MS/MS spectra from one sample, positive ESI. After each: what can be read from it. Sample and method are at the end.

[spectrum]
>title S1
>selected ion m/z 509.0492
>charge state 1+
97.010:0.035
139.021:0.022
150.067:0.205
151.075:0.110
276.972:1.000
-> No annotation. RT 5.9 min.

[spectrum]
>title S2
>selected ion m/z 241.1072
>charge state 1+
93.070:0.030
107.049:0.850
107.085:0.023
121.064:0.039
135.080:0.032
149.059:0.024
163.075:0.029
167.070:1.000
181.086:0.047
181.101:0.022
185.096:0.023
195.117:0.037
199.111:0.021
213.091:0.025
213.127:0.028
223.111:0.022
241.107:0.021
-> Ion C12H17O5+, likely [M+H]+ of C12H16O5; structure open. (p = 0.86). RT 5.2 min.
Possible structures for C12H16O5 [M+H]+ (probability): methyl 3-[5-(3-methoxy-3-oxopropyl)furan-2-yl]propanoate, COC(=O)CCc1ccc(CCC(=O)OC)o1: 0.10; something else: 0.90
Fragment ions: 241.107 precursor; 181.086 C10H13O3+ (C2H4O2 lost); 167.070 C9H11O3+ (C3H6O2 lost); 107.049 C7H7O+

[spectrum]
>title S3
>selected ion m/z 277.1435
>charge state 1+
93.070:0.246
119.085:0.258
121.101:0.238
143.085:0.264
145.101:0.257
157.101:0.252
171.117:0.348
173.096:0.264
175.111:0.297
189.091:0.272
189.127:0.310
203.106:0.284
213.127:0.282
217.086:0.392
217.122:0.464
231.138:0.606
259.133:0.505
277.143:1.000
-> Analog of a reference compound (CC(C(=O)O)=C1CCC2(C)CCC(=O)C(C)C2C1=O); mass difference +12.0000, +C. Ion C16H21O4+, neutral C16H20O4. The scaffold is a hypothesis. RT 6.7 min.
Fragment ions: 277.143 precursor; 259.133 C16H19O3+ (H2O lost); 231.138 C15H19O2+ (CH2O2 lost); 217.122 C14H17O2+ (C2H4O2 lost); 213.127 C15H17O+ (CH2O2 + H2O lost); 203.106 C13H15O2+ (C3H6O2 lost); 189.127 C13H17O+ (C3H4O3 lost); 189.091 C12H13O2+ (C4H8O2 lost); 175.111 C12H15O+; 173.096 C12H13O+; 171.117 C13H15+; 157.101 C12H13+; 145.101 C11H13+; 143.085 C11H11+; 121.101 C9H13+; 119.085 C9H11+; 93.070 C7H9+

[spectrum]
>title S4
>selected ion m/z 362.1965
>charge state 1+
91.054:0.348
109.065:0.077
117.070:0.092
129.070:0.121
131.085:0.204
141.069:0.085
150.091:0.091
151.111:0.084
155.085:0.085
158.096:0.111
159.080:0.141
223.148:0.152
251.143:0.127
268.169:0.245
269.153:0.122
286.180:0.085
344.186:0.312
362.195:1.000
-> Composition C20H28NO5+; not identified further. (p = 1.00). RT 5.2 min.
Fragment ions: 362.195 precursor; 344.186 C20H26NO4+ (H2O lost); 286.180 C18H24NO2+ (C2H4O3 lost); 269.153 C18H21O2+ (C2H7NO3 lost); 268.169 C18H22NO+ (C2H6O4 lost); 251.143 C18H19O+; 223.148 C17H19+; 159.080 C11H11O+; 158.096 C11H12N+; 155.085 C12H11+; 151.111 C10H15O+; 150.091 C9H12NO+; 141.069 C11H9+; 131.085 C10H11+; 129.070 C10H9+; 117.070 C9H9+; 109.065 C7H9O+; 91.054 C7H7+

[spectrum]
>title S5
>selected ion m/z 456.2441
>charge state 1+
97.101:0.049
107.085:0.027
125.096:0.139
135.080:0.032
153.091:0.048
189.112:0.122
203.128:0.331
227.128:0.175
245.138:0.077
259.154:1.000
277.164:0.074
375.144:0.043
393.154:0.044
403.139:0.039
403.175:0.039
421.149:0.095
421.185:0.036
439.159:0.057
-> Ion C19H38NO11+, likely [M+NH4]+ of C19H34O11; structure open. Class: Glycerolipids. (p = 0.97). RT 5.2 min.
Fragment ions: 277.164 C13H25O6+; 259.154 C13H23O5+; 245.138 C12H21O5+; 227.128 C12H19O4+; 203.128 C10H19O4+; 189.112 C9H17O4+; 153.091 C9H13O2+; 125.096 C8H13O+; 97.101 C7H13+

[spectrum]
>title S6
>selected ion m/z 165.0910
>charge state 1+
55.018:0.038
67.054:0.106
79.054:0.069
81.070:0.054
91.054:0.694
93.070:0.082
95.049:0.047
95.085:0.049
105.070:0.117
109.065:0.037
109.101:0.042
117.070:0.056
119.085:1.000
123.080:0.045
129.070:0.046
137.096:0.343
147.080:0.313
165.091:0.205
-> Composition C10H13O2+; not identified further. (p = 1.00). RT 6.7 min.
Fragment ions: 165.091 precursor; 147.080 C10H11O+ (H2O lost); 137.096 C9H13O+ (CO lost); 129.070 C10H9+ (2 H2O lost); 123.080 C8H11O+ (C2H2O lost); 119.085 C9H11+ (CH2O2 lost); 117.070 C9H9+ (CH4O2 lost); 109.101 C8H13+ (C2O2 lost); 105.070 C8H9+ (C2H4O2 lost); 95.085 C7H11+ (C3H2O2 lost); 95.049 C6H7O+ (C4H6O lost); 93.070 C7H9+ (C3H4O2 lost); 91.054 C7H7+ (C3H6O2 lost); 81.070 C6H9+ (C4H4O2 lost); 79.054 C6H7+ (C4H6O2 lost); 67.054 C5H7+ (C5H6O2 lost)

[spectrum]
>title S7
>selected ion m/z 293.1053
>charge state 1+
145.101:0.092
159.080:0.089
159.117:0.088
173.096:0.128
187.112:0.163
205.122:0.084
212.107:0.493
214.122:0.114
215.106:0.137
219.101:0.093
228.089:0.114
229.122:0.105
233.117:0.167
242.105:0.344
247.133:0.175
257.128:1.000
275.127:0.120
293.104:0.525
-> Ion C15H18ClN2O2+, likely [M+H]+ of C15H17ClN2O2; structure open. (p = 0.73). RT 5.6 min.
Fragment ions: 293.104 precursor; 257.128 C15H17N2O2+ (HCl lost); 229.122 C15H17O2+ (HClN2 lost); 215.106 C14H15O2+ (CH3ClN2 lost); 214.122 C14H16NO+ (CH2ClNO lost); 212.107 C14H14NO+ (CH4ClNO lost); 205.122 C13H17O2+ (C2HClN2 lost); 187.112 C13H15O+; 173.096 C12H13O+; 159.117 C12H15+; 159.080 C11H11O+; 145.101 C11H13+

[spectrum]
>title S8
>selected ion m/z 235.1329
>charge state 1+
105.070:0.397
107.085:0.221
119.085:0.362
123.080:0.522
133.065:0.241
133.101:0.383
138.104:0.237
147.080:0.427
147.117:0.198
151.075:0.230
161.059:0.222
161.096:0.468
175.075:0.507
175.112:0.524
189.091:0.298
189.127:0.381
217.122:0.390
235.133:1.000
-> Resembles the [M+H-2H2O]+ spectrum of artemisinin (CC1CCC2C(C)C(=O)OC3OC4(C)CCC1C32OO4, m/z 247.1329); the precursor differs by -C. Ion formula C14H19O3+. The formula is firmer than the structure. RT 6.1 min.
Fragment ions: 235.133 precursor; 217.122 C14H17O2+ (H2O lost); 189.127 C13H17O+ (CH2O2 lost); 189.091 C12H13O2+ (C2H6O lost); 175.112 C12H15O+ (C2H4O2 lost); 161.096 C11H13O+ (C3H6O2 lost); 151.075 C9H11O2+ (C5H8O lost); 147.117 C11H15+ (C3H4O3 lost); 147.080 C10H11O+ (C4H8O2 lost); 133.101 C10H13+; 133.065 C9H9O+; 123.080 C8H11O+; 119.085 C9H11+; 107.085 C8H11+; 105.070 C8H9+

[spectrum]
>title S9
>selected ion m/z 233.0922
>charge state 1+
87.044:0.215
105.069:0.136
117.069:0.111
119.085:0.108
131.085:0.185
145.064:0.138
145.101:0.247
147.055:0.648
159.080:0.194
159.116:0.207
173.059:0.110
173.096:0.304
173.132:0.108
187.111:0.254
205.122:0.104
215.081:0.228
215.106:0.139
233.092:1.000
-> Ion C12H13N2O3+, likely [M+H]+ of C12H12N2O3; structure open. (p = 0.96). RT 5.2 min.
Fragment ions: 233.092 precursor; 215.081 C12H11N2O2+ (H2O lost); 173.059 C11H9O2+ (CH4N2O lost); 159.080 C11H11O+ (CH2N2O2 lost); 147.055 C8H7N2O+ (C4H6O2 lost); 145.101 C11H13+ (CN2O3 lost); 145.064 C10H9O+ (C2H4N2O2 lost); 131.085 C10H11+; 119.085 C9H11+; 117.069 C9H9+; 105.069 C8H9+; 87.044 C4H7O2+

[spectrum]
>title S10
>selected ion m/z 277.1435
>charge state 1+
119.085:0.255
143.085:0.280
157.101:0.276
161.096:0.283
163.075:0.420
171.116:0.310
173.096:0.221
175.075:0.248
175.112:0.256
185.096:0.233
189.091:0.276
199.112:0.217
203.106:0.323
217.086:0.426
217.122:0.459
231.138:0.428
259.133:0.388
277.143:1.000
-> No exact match. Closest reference: a known compound, CC(C(=O)O)=C1CCC2(C)CCC(=O)C(C)C2C1=O ([M+H]+ 265.1434), shifted by +12.0000 (+C). Ion C16H21O4+, neutral C16H20O4. The scaffold is a hypothesis. RT 6.3 min.
Fragment ions: 277.143 precursor; 259.133 C16H19O3+ (H2O lost); 231.138 C15H19O2+ (CH2O2 lost); 217.122 C14H17O2+ (C2H4O2 lost); 203.106 C13H15O2+ (C3H6O2 lost); 189.091 C12H13O2+ (C4H8O2 lost); 185.096 C13H13O+ (C3H8O3 lost); 175.112 C12H15O+; 173.096 C12H13O+; 171.116 C13H15+; 163.075 C10H11O2+; 161.096 C11H13O+; 157.101 C12H13+; 143.085 C11H11+; 119.085 C9H11+

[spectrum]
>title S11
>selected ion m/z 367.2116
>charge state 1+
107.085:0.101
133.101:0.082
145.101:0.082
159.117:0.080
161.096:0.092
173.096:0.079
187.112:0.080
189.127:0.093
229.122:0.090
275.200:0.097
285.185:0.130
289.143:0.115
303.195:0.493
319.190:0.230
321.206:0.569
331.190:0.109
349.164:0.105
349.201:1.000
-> Composition C20H31O6+; not identified further. (p = 1.00). RT 6.4 min.
Fragment ions: 349.201 C20H29O5+ (H2O lost); 331.190 C20H27O4+ (2 H2O lost); 321.206 C19H29O4+ (CH2O2 lost); 319.190 C19H27O4+ (CH4O2 lost); 303.195 C19H27O3+ (CH2O2 + H2O lost); 289.143 C17H21O4+ (C3H10O2 lost); 285.185 C19H25O2+ (CH6O4 lost); 275.200 C18H27O2+ (C2H4O4 lost); 189.127 C13H17O+; 187.112 C13H15O+; 173.096 C12H13O+; 161.096 C11H13O+; 159.117 C12H15+; 145.101 C11H13+; 133.101 C10H13+; 107.085 C8H11+

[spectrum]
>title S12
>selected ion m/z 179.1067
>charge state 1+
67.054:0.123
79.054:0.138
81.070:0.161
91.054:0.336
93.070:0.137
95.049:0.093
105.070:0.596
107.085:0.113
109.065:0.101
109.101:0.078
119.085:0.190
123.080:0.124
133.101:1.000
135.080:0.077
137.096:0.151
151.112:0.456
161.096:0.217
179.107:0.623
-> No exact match. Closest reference: Dihydrojasmonic Acid, CCCCCC1C(=O)CCC1CC(=O)O ([M+H-2H2O]+ 177.1274), shifted by +1.9793 (+O -CH2). That gives C11H15O2+. The formula is firmer than the structure. RT 5.4 min.
Fragment ions: 179.107 precursor; 161.096 C11H13O+ (H2O lost); 151.112 C10H15O+ (CO lost); 137.096 C9H13O+ (C2H2O lost); 135.080 C9H11O+ (C2H4O lost); 133.101 C10H13+ (CH2O2 lost); 123.080 C8H11O+ (C3H4O lost); 119.085 C9H11+ (C2H4O2 lost); 109.101 C8H13+ (C3H2O2 lost); 109.065 C7H9O+ (C4H6O lost); 107.085 C8H11+ (C3H4O2 lost); 105.070 C8H9+ (C3H6O2 lost); 95.049 C6H7O+ (C5H8O lost); 93.070 C7H9+ (C4H6O2 lost); 91.054 C7H7+ (C4H8O2 lost); 81.070 C6H9+ (C5H6O2 lost); 79.054 C6H7+; 67.054 C5H7+

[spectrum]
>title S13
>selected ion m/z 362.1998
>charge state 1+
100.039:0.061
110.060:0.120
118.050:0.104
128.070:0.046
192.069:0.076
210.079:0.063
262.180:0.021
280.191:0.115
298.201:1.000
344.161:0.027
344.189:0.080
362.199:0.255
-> Ion C17H32NO5S+; neutral C17H31NO5S, RDBE 3; structure open. RT 5.8 min.
Fragment ions: 362.199 precursor; 344.189 C17H30NO4S+ (H2O lost); 298.201 C16H28NO4+ (CH4OS lost); 280.191 C16H26NO3+ (CH6O2S lost); 210.079 C7H16NO4S+; 192.069 C7H14NO3S+; 128.070 C6H10NO2+; 118.050 C4H8NO3+; 110.060 C6H8NO+; 100.039 C4H6NO2+

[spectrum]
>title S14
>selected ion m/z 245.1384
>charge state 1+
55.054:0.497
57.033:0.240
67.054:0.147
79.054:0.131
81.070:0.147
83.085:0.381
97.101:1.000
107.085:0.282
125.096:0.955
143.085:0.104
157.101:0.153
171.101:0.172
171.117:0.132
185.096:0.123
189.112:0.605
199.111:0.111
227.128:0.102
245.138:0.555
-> Level 3: related to the [M+H]+ ion of Diethyl 2-methyl-3-oxosuccinate, CCOC(=O)C(=O)C(C)C(=O)OCC, with +C3H6 (+42.0470 Da). Likely C12H20O5, observed as [M+H]+. The link is tentative. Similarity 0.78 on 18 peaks. RT 6.1 min.
Fragment ions: 245.138 precursor; 189.112 C9H17O4+ (C3H4O lost); 171.101 C9H15O3+ (C3H6O2 lost); 125.096 C8H13O+; 107.085 C8H11+; 97.101 C7H13+; 83.085 C6H11+; 81.070 C6H9+; 79.054 C6H7+; 67.054 C5H7+; 57.033 C3H5O+; 55.054 C4H7+

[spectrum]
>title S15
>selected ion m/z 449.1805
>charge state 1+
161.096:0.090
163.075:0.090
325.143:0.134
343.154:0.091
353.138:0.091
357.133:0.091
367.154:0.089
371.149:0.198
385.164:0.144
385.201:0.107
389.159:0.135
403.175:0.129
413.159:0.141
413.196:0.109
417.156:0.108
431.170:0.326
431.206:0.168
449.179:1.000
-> Composition C23H29O9+; not identified further. (p = 0.99). RT 6.0 min.
Fragment ions: 449.179 precursor; 431.170 C23H27O8+ (H2O lost); 413.159 C23H25O7+ (2 H2O lost); 403.175 C22H27O7+ (CH2O2 lost); 389.159 C21H25O7+ (C2H4O2 lost); 385.164 C22H25O6+ (CH2O2 + H2O lost); 371.149 C21H23O6+ (C2H6O3 lost); 367.154 C22H23O5+ (CH6O4 lost); 357.133 C20H21O6+ (C3H8O3 lost); 353.138 C21H21O5+ (C2H8O4 lost); 343.154 C20H23O5+; 325.143 C20H21O4+; 163.075 C10H11O2+; 161.096 C11H13O+

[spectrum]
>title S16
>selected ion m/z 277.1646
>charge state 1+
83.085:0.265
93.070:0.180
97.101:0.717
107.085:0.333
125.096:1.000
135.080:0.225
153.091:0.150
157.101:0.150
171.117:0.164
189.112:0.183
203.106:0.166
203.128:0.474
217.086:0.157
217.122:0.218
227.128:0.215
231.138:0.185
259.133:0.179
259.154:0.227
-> Ion C13H25O6+, likely [M+H]+ of C13H24O6; structure open. (p = 0.97). RT 6.1 min.
Possible structures for C13H24O6 [M+H]+ (probability): 9-O-(2,3-dihydroxypropyl) 1-O-methyl nonanedioate, COC(=O)CCCCCCCC(=O)OCC(O)CO (in silico): 0.07; something else: 0.93
Fragment ions: 259.154 C13H23O5+ (H2O lost); 227.128 C12H19O4+ (CH6O2 lost); 203.128 C10H19O4+ (C3H6O2 lost); 189.112 C9H17O4+ (C4H8O2 lost); 157.101 C12H13+; 135.080 C9H11O+; 125.096 C8H13O+; 107.085 C8H11+; 97.101 C7H13+; 93.070 C7H9+; 83.085 C6H11+

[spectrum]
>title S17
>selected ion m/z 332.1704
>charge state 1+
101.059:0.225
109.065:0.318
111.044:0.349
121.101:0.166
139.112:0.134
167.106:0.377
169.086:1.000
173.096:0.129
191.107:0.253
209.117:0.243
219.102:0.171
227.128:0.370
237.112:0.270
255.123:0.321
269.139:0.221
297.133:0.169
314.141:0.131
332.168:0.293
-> Ion C15H26NO7+, likely [M+NH4]+ of C15H22O7; structure open. (p = 0.91). RT 5.4 min.
Fragment ions: 332.168 precursor; 297.133 C15H21O6+ (H2O + NH3 lost); 269.139 C14H21O5+ (CH5NO2 lost); 255.123 C13H19O5+ (C2H7NO2 lost); 237.112 C13H17O4+ (C2H9NO3 lost); 227.128 C12H19O4+; 219.102 C13H15O3+; 209.117 C12H17O3+; 191.107 C12H15O2+; 173.096 C12H13O+; 169.086 C9H13O3+; 167.106 C10H15O2+; 139.112 C9H15O+; 121.101 C9H13+; 111.044 C6H7O2+; 109.065 C7H9O+; 101.059 C5H9O2+

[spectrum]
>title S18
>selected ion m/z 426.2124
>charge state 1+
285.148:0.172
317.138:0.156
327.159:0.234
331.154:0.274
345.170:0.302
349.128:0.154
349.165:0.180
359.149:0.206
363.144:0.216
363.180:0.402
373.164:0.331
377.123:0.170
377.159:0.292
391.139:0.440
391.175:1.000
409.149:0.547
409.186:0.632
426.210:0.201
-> Ion C21H32NO8+, likely [M+NH4]+ of C21H28O8; structure open. (p = 0.95). RT 6.4 min.
Fragment ions: 426.210 precursor; 409.186 C21H29O8+ (NH3 lost); 391.175 C21H27O7+ (H2O + NH3 lost); 377.159 C20H25O7+ (CH7NO lost); 373.164 C21H25O6+ (2 H2O + NH3 lost); 363.180 C20H27O6+ (CH5NO2 lost); 363.144 C19H23O7+ (C2H9NO lost); 359.149 C20H23O6+ (CH9NO2 lost); 349.165 C19H25O6+ (C2H7NO2 lost); 349.128 C18H21O7+ (C3H11NO lost); 345.170 C20H25O5+ (CH7NO3 lost); 331.154 C19H23O5+ (C2H9NO3 lost); 327.159 C20H23O4+ (CH9NO4 lost); 317.138 C18H21O5+; 285.148 C18H21O3+

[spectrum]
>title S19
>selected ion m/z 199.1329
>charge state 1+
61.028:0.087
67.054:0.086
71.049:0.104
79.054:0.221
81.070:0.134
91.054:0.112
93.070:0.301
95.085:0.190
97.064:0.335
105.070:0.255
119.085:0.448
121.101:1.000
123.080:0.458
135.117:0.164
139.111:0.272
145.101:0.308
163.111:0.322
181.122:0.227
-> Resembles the [M+H]+ spectrum of 3-hydroxy-8-undecenoic acid (CCC=CCCCCC(O)CC(=O)O, m/z 201.1485); the precursor differs by -H2. Likely C11H18O3, observed as [M+H]+. The link is tentative. RT 5.9 min.
Fragment ions: 181.122 C11H17O2+ (H2O lost); 163.111 C11H15O+ (2 H2O lost); 145.101 C11H13+ (3 H2O lost); 139.111 C9H15O+ (C2H4O2 lost); 135.117 C10H15+ (CH2O2 + H2O lost); 123.080 C8H11O+ (C3H8O2 lost); 121.101 C9H13+ (C2H6O3 lost); 119.085 C9H11+ (C2H8O3 lost); 105.070 C8H9+ (C3H10O3 lost); 97.064 C6H9O+; 95.085 C7H11+; 93.070 C7H9+; 91.054 C7H7+; 81.070 C6H9+; 79.054 C6H7+; 71.049 C4H7O+; 67.054 C5H7+

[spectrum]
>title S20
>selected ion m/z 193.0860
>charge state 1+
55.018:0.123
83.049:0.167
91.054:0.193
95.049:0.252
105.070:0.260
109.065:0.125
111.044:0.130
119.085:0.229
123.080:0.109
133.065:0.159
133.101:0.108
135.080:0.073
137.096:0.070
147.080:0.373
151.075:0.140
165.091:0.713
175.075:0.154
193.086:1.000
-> Composition C11H13O3+; not identified further. (p = 1.00). RT 5.1 min.
Fragment ions: 193.086 precursor; 175.075 C11H11O2+ (H2O lost); 165.091 C10H13O2+ (CO lost); 151.075 C9H11O2+ (C2H2O lost); 147.080 C10H11O+ (CH2O2 lost); 137.096 C9H13O+ (C2O2 lost); 135.080 C9H11O+ (C2H2O2 lost); 133.065 C9H9O+ (C2H4O2 lost); 123.080 C8H11O+ (C3H2O2 lost); 119.085 C9H11+ (C2H2O3 lost); 111.044 C6H7O2+ (C5H6O lost); 109.065 C7H9O+ (C4H4O2 lost); 105.070 C8H9+ (C3H4O3 lost); 95.049 C6H7O+ (C5H6O2 lost); 91.054 C7H7+; 83.049 C5H7O+; 55.018 C3H3O+

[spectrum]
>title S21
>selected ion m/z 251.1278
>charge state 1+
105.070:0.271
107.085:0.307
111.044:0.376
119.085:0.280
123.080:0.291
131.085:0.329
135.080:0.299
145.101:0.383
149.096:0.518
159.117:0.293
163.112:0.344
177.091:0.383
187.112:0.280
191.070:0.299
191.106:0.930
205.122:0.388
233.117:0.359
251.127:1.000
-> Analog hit: Dihydroartemisinin | CC1CCC2C(C)C(O)OC3OC4(C)CCC1C32OO4 | [M+H-2H2O]+ | delta +1.9793 | +O -CH2. Ion formula C14H19O4+. Treat the relationship as a lead only. RT 6.5 min.
Fragment ions: 251.127 precursor; 233.117 C14H17O3+ (H2O lost); 205.122 C13H17O2+ (CH2O2 lost); 191.106 C12H15O2+ (C2H4O2 lost); 187.112 C13H15O+ (CH2O2 + H2O lost); 177.091 C11H13O2+ (C3H6O2 lost); 163.112 C11H15O+ (C3H4O3 lost); 149.096 C10H13O+; 145.101 C11H13+; 135.080 C9H11O+; 131.085 C10H11+; 123.080 C8H11O+; 119.085 C9H11+; 111.044 C6H7O2+; 107.085 C8H11+; 105.070 C8H9+

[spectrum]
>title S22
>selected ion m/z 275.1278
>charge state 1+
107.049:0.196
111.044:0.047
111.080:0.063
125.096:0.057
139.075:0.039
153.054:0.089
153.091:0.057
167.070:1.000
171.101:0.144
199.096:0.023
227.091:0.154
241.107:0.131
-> Composition C16H19O4+; not identified further. (p = 0.99). RT 5.1 min.
Fragment ions: 171.101 C9H15O3+; 167.070 C9H11O3+; 153.091 C9H13O2+; 153.054 C8H9O3+; 125.096 C8H13O+; 111.080 C7H11O+; 111.044 C6H7O2+; 107.049 C7H7O+

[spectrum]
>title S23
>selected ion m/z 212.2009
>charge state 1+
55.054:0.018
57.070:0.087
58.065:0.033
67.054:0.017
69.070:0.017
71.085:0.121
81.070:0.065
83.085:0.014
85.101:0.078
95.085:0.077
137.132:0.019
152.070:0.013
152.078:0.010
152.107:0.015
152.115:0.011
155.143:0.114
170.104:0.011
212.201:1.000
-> Composition C13H26NO+; not identified further. (p = 1.00). RT 6.6 min.
Fragment ions: 212.201 precursor; 155.143 C10H19O+ (C3H7N lost); 137.132 C10H17+ (C3H9NO lost); 95.085 C7H11+; 85.101 C6H13+; 83.085 C6H11+; 81.070 C6H9+; 71.085 C5H11+; 69.070 C5H9+; 67.054 C5H7+; 58.065 C3H8N+; 57.070 C4H9+; 55.054 C4H7+

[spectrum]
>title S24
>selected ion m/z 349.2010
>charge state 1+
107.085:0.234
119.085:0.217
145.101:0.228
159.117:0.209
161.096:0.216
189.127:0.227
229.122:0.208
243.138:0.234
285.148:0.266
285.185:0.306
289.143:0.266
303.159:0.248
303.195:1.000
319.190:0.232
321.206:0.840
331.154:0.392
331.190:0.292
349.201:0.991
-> Composition C20H29O5+; not identified further. (p = 0.98). RT 6.4 min.
Fragment ions: 349.201 precursor; 331.190 C20H27O4+ (H2O lost); 321.206 C19H29O4+ (CO lost); 319.190 C19H27O4+ (CH2O lost); 303.195 C19H27O3+ (CH2O2 lost); 303.159 C18H23O4+ (C2H6O lost); 289.143 C17H21O4+ (C3H8O lost); 285.185 C19H25O2+ (CH2O2 + H2O lost); 285.148 C18H21O3+ (C2H8O2 lost); 243.138 C16H19O2+; 229.122 C15H17O2+; 189.127 C13H17O+; 161.096 C11H13O+; 159.117 C12H15+; 145.101 C11H13+; 119.085 C9H11+; 107.085 C8H11+

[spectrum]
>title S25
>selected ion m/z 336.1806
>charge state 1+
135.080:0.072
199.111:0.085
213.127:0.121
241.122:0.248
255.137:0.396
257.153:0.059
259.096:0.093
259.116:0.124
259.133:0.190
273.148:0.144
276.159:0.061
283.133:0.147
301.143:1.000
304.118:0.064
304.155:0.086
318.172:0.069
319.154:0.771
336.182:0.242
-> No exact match. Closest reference: Psilostachyin B, C=C1C(=O)OC2C1CCC(C)=C1CCC(=O)OC12C ([M+NH4]+ 280.1543), shifted by +56.0262 (+C3H4O). So [M+NH4]+ of C18H22O5. Treat the relationship as a lead only. RT 6.8 min.
Fragment ions: 336.182 precursor; 319.154 C18H23O5+ (NH3 lost); 301.143 C18H21O4+ (H2O + NH3 lost); 283.133 C18H19O3+ (2 H2O + NH3 lost); 273.148 C17H21O3+ (CH5NO2 lost); 259.133 C16H19O3+ (C2H7NO2 lost); 259.096 C15H15O4+ (C3H11NO lost); 257.153 C17H21O2+ (CH5NO3 lost); 255.137 C17H19O2+ (CH7NO3 lost); 241.122 C16H17O2+ (C2H9NO3 lost); 213.127 C15H17O+; 199.111 C14H15O+; 135.080 C9H11O+

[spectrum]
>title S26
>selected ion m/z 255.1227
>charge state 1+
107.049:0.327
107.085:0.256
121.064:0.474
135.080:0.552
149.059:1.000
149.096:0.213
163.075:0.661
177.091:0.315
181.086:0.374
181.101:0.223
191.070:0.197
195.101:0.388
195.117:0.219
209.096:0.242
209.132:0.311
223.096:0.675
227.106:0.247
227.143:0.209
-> Ion C13H19O5+, likely [M+H]+ of C13H18O5; structure open. (p = 0.85). RT 5.8 min.
Fragment ions: 223.096 C12H15O4+ (CH4O lost); 195.101 C11H15O3+ (C2H4O2 lost); 191.070 C11H11O3+ (C2H8O2 lost); 181.086 C10H13O3+ (C3H6O2 lost); 177.091 C11H13O2+ (C2H6O3 lost); 163.075 C10H11O2+ (C3H8O3 lost); 149.096 C10H13O+; 149.059 C9H9O2+; 135.080 C9H11O+; 121.064 C8H9O+; 107.085 C8H11+; 107.049 C7H7O+

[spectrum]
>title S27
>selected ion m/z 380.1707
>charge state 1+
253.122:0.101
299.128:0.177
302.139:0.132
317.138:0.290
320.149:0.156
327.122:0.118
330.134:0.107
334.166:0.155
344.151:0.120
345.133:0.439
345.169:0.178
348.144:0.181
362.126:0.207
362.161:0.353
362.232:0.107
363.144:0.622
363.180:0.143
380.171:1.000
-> Composition C19H26NO7+; not identified further. (p = 1.00). RT 5.1 min.
Fragment ions: 380.171 precursor; 363.144 C19H23O7+ (NH3 lost); 348.144 C18H22NO6+ (CH4O lost); 345.133 C19H21O6+ (H2O + NH3 lost); 327.122 C19H19O5+ (2 H2O + NH3 lost); 320.149 C17H22NO5+ (C2H4O2 lost); 317.138 C18H21O5+ (CH5NO2 lost); 302.139 C17H20NO4+ (C2H6O3 lost); 299.128 C18H19O4+ (CH7NO3 lost); 253.122 C17H17O2+

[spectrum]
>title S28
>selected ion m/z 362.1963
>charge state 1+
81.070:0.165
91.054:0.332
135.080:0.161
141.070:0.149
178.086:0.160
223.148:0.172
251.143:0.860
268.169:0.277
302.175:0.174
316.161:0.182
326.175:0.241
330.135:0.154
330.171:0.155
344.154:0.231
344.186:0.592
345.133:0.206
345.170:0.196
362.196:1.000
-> Composition C20H28NO5+; not identified further. (p = 1.00). RT 6.3 min.
Fragment ions: 362.196 precursor; 344.186 C20H26NO4+ (H2O lost); 326.175 C20H24NO3+ (2 H2O lost); 302.175 C18H24NO3+ (C2H4O2 lost); 268.169 C18H22NO+ (C2H6O4 lost); 251.143 C18H19O+; 223.148 C17H19+; 178.086 C10H12NO2+; 141.070 C11H9+; 135.080 C9H11O+; 91.054 C7H7+; 81.070 C6H9+

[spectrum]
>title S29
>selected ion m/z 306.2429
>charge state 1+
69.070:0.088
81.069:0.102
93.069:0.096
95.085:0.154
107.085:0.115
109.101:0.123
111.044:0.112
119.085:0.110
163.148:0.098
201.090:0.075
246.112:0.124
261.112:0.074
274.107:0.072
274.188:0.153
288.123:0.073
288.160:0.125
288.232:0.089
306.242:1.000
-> Composition C19H32NO2+; not identified further. (p = 0.95). RT 5.7 min.
Fragment ions: 306.242 precursor; 288.232 C19H30NO+ (H2O lost); 163.148 C12H19+; 119.085 C9H11+; 111.044 C6H7O2+; 109.101 C8H13+; 107.085 C8H11+; 95.085 C7H11+; 93.069 C7H9+; 81.069 C6H9+; 69.070 C5H9+

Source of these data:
Mass spectrometer: Orbitrap Fusion Lumos
Preparation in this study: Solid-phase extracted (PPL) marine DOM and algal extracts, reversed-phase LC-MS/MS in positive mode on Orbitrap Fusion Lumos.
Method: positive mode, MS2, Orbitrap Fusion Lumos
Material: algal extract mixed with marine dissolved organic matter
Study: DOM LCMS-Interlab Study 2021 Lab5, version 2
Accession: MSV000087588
